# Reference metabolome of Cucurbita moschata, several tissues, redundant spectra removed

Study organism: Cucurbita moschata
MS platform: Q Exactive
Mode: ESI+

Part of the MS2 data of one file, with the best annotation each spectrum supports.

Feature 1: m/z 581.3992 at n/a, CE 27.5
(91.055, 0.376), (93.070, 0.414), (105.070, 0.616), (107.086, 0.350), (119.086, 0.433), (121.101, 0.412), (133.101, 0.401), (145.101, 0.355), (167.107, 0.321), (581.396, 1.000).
No annotation.

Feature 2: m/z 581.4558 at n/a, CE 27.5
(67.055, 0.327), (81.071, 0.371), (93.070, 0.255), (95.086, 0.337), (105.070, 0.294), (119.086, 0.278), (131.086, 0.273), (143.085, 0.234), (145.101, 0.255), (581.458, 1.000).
Ion formula C38H61O4+; adduct and structure open.
Peak assignments: m/z 67.055 C5H7+; m/z 81.071 C6H9+; m/z 93.070 C7H9+; m/z 95.086 C7H11+; m/z 105.070 C8H9+; m/z 119.086 C9H11+; m/z 131.086 C10H11+; m/z 143.085 C11H11+; m/z 145.101 C11H13+; m/z 581.458 C38H61O4+ precursor

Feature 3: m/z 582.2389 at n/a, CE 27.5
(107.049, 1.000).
Likely formula C24H36O15 ([M+NH4]+, ion C24H40NO15+).
Ranked candidates for C24H36O15 [M+NH4]+: CC(C)(OC1OC(CO)C(O)C(O)C1O)C(O)C(=O)OCc1ccc(OC2OC(CO)C(O)C(O)C2O)cc1: 13%; something else: 87%
Peak assignments: m/z 107.049 C7H7O+

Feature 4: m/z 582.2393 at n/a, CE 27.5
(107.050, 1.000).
Likely formula C24H36O15 ([M+NH4]+, ion C24H40NO15+).
Ranked candidates for C24H36O15 [M+NH4]+: CC(C)(OC1OC(CO)C(O)C(O)C1O)C(O)C(=O)OCc1ccc(OC2OC(CO)C(O)C(O)C2O)cc1: 13%; something else: 87%
Peak assignments: m/z 107.050 C7H7O+

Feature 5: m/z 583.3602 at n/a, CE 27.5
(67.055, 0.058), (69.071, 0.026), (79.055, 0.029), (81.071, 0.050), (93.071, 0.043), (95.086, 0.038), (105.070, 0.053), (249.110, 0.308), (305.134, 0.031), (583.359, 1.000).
Likely formula C33H52O7 ([M+Na]+, ion C33H52NaO7+).
Peak assignments: m/z 67.055 C5H7+; m/z 69.071 C5H9+; m/z 79.055 C6H7+; m/z 81.071 C6H9+; m/z 93.071 C7H9+; m/z 95.086 C7H11+; m/z 105.070 C8H9+; m/z 249.110 C12H18NaO4+; m/z 583.359 C33H52NaO7+ precursor

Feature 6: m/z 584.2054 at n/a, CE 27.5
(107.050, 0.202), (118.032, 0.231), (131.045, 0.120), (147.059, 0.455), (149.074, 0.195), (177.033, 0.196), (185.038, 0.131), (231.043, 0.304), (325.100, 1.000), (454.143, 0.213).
Likely formula C21H37N5O10S2 ([M+H]+, ion C21H38N5O10S2+).
Ranked candidates for C21H37N5O10S2 [M+H]+: CC(C)(CO)C(O)C(=O)NCCC(=O)NCCSSCC(NC(=O)CCC(N)C(=O)O)C(=O)NCC(=O)O (in silico): 23%; something else: 77%
Peak assignments: m/z 107.050 C7H7O+; m/z 118.032 C4H8NOS+; m/z 131.045 C4H7N2O3+; m/z 147.059 C5H11N2OS+; m/z 149.074 C5H13N2OS+; m/z 177.033 C5H9N2O3S+; m/z 185.038 C7H9N2O2S+; m/z 454.143 C15H28N5O7S2+

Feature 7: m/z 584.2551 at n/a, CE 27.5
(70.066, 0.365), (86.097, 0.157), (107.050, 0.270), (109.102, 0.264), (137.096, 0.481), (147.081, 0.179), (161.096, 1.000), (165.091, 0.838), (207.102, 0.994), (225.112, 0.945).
Ion formula C24H42NO15+; adduct and structure open.
Peak assignments: m/z 107.050 C7H7O+; m/z 109.102 C8H13+; m/z 137.096 C9H13O+; m/z 147.081 C10H11O+; m/z 161.096 C11H13O+; m/z 165.091 C10H13O2+; m/z 207.102 C12H15O3+; m/z 225.112 C12H17O4+

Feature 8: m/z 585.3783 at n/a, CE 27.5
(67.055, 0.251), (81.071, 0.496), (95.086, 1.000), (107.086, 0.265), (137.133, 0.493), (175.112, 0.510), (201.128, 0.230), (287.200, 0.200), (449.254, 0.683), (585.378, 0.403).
Likely formula C35H52O7 ([M+H]+, ion C35H53O7+).
Peak assignments: m/z 67.055 C5H7+; m/z 81.071 C6H9+; m/z 95.086 C7H11+; m/z 107.086 C8H11+; m/z 137.133 C10H17+; m/z 175.112 C12H15O+; m/z 201.128 C14H17O+; m/z 287.200 C19H27O2+; m/z 449.254 C25H37O7+; m/z 585.378 C35H53O7+ precursor

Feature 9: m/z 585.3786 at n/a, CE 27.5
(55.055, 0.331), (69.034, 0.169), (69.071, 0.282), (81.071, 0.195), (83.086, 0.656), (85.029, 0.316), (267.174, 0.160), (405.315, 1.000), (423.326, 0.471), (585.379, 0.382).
Ion formula C35H53O7+; adduct and structure open.
Peak assignments: m/z 55.055 C4H7+; m/z 69.034 C4H5O+; m/z 69.071 C5H9+; m/z 81.071 C6H9+; m/z 83.086 C6H11+; m/z 85.029 C4H5O2+; m/z 267.174 C19H23O+; m/z 405.315 C29H41O+; m/z 423.326 C29H43O2+; m/z 585.379 C35H53O7+ precursor

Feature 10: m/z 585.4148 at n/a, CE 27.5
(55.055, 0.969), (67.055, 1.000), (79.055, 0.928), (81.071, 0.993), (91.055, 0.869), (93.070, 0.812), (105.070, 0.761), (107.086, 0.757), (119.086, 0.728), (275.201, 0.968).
Ion formula C36H57O6+; adduct and structure open.
Peak assignments: m/z 55.055 C4H7+; m/z 67.055 C5H7+; m/z 79.055 C6H7+; m/z 81.071 C6H9+; m/z 91.055 C7H7+; m/z 93.070 C7H9+; m/z 105.070 C8H9+; m/z 107.086 C8H11+; m/z 119.086 C9H11+; m/z 275.201 C18H27O2+

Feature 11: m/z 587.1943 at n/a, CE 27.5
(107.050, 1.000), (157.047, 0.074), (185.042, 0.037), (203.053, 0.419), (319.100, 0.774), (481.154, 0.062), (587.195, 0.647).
Likely formula C24H36O15 ([M+Na]+, ion C24H36NaO15+).
Ranked candidates for C24H36O15 [M+Na]+: CC(C)(OC1OC(CO)C(O)C(O)C1O)C(O)C(=O)OCc1ccc(OC2OC(CO)C(O)C(O)C2O)cc1: 45%; CC(C)(O)C(OC1OC(CO)C(O)C(O)C1O)C(=O)OCc1ccc(OC2OC(CO)C(O)C(O)C2O)cc1 (in silico): 3%; something else: 52%
Peak assignments: m/z 107.050 C7H7O+; m/z 157.047 C5H10NaO4+; m/z 203.053 C6H12NaO6+; m/z 319.100 C11H20NaO9+; m/z 481.154 C17H30NaO14+; m/z 587.195 C24H36NaO15+ precursor

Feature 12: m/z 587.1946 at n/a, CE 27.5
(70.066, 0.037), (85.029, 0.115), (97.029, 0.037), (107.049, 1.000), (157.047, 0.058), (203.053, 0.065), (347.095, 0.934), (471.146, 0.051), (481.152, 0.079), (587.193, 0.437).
Likely formula C24H36O15 ([M+Na]+, ion C24H36NaO15+).
Peak assignments: m/z 85.029 C4H5O2+; m/z 107.049 C7H7O+; m/z 157.047 C5H10NaO4+; m/z 203.053 C6H12NaO6+; m/z 587.193 C24H36NaO15+ precursor

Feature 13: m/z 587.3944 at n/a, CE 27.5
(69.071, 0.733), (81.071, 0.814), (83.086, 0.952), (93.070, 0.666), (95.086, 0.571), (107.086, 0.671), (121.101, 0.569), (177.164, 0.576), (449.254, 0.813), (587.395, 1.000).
Ion formula C35H55O7+; adduct and structure open.
Peak assignments: m/z 69.071 C5H9+; m/z 81.071 C6H9+; m/z 83.086 C6H11+; m/z 93.070 C7H9+; m/z 95.086 C7H11+; m/z 107.086 C8H11+; m/z 121.101 C9H13+; m/z 177.164 C13H21+; m/z 449.254 C25H37O7+; m/z 587.395 C35H55O7+ precursor

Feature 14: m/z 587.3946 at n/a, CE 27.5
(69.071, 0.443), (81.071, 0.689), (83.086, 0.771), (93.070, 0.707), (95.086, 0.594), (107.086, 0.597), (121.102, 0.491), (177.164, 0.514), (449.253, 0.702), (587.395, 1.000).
Ion formula C35H55O7+; adduct and structure open.
Peak assignments: m/z 69.071 C5H9+; m/z 81.071 C6H9+; m/z 83.086 C6H11+; m/z 93.070 C7H9+; m/z 95.086 C7H11+; m/z 107.086 C8H11+; m/z 121.102 C9H13+; m/z 177.164 C13H21+; m/z 449.253 C25H37O7+; m/z 587.395 C35H55O7+ precursor

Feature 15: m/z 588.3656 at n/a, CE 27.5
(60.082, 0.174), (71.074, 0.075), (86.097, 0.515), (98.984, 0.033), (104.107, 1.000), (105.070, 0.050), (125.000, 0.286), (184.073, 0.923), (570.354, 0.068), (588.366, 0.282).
Lipid PC 22:3 (C30H54NO8P, [M+H]+); chains and positions are not fixed.
Peak assignments: m/z 60.082 C3H10N+; m/z 86.097 C5H12N+; m/z 104.107 C5H14NO+; m/z 105.070 C8H9+; m/z 125.000 C2H6O4P+; m/z 184.073 C5H15NO4P+; m/z 588.366 C30H55NO8P+ precursor

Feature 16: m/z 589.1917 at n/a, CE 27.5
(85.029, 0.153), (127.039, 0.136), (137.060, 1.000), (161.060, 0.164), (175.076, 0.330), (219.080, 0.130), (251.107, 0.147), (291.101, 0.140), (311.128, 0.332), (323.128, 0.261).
Ion formula C29H33O13+; adduct and structure open.
Peak assignments: m/z 85.029 C4H5O2+; m/z 127.039 C6H7O3+; m/z 137.060 C8H9O2+; m/z 161.060 C10H9O2+; m/z 175.076 C11H11O2+; m/z 219.080 C16H11O+; m/z 251.107 C17H15O2+; m/z 311.128 C19H19O4+; m/z 323.128 C20H19O4+

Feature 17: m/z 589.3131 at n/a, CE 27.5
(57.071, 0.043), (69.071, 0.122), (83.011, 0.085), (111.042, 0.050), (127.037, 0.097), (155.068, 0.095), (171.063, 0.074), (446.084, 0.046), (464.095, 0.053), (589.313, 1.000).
Unassigned.

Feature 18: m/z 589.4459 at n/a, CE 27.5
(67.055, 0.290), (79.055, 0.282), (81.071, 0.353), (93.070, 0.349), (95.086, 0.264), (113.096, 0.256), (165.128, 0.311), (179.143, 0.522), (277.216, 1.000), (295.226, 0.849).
Ion formula C36H61O6+; adduct and structure open.
Peak assignments: m/z 67.055 C5H7+; m/z 79.055 C6H7+; m/z 81.071 C6H9+; m/z 93.070 C7H9+; m/z 95.086 C7H11+; m/z 113.096 C7H13O+; m/z 165.128 C11H17O+; m/z 179.143 C12H19O+; m/z 277.216 C18H29O2+

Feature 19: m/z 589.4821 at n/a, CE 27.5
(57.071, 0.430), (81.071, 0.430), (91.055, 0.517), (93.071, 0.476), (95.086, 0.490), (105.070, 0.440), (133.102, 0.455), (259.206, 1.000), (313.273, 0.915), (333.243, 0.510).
Likely formula C37H64O5 ([M+H]+, ion C37H65O5+).
Peak assignments: m/z 57.071 C4H9+; m/z 81.071 C6H9+; m/z 91.055 C7H7+; m/z 93.071 C7H9+; m/z 95.086 C7H11+; m/z 105.070 C8H9+; m/z 133.102 C10H13+; m/z 259.206 C18H27O+; m/z 333.243 C21H33O3+

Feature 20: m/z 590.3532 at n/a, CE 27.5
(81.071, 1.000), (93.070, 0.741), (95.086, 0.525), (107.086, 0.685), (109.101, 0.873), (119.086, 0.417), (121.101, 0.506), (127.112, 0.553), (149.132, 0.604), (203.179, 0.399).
Likely formula C29H48O11 ([M+NH4]+, ion C29H52NO11+).
Peak assignments: m/z 81.071 C6H9+; m/z 93.070 C7H9+; m/z 95.086 C7H11+; m/z 107.086 C8H11+; m/z 109.101 C8H13+; m/z 119.086 C9H11+; m/z 121.101 C9H13+; m/z 127.112 C8H15O+; m/z 149.132 C11H17+; m/z 203.179 C15H23+
